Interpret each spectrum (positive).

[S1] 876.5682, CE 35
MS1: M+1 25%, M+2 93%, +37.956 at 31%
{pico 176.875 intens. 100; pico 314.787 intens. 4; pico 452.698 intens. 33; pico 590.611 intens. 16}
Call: No confident match or formula. RT = 975 s

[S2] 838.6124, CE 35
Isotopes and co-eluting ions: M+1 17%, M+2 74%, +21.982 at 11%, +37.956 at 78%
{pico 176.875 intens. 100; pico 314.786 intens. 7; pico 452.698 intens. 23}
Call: No confident match or formula. RT = 975 s

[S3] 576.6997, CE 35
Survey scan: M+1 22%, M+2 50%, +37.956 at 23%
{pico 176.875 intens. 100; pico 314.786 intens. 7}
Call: No confident match or formula. RT = 972 s

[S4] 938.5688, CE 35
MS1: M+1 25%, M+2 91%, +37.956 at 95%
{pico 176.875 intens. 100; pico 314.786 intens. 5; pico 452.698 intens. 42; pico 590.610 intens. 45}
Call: No confident match or formula. RT = 978 s

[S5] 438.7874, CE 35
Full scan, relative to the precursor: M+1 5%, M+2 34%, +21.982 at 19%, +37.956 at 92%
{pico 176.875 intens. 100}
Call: Unknown. RT = 960 s

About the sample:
Organism or sample type: Saccharomyces cerevisiae
Instrument: Thermo Q Exactive Orbitrap
Preparation in this study: Cells washed with ammonium acetate, extracted in 80% methanol at -80C, dried and reconstituted in 50% acetonitrile; HILIC (ZIC-pHILIC, pH 9.7) on Vanquish UHPLC with Q Exactive, polarity switching, full scan 70-1000.
Medium: yeast Synthetic Complete Medium
Material: yeast cells
Genotype: wild type
Extract: 80% methanol
Study: A pathogenic role for histone H3 copper reductase activity in a yeast model of Friedreich’s Ataxia
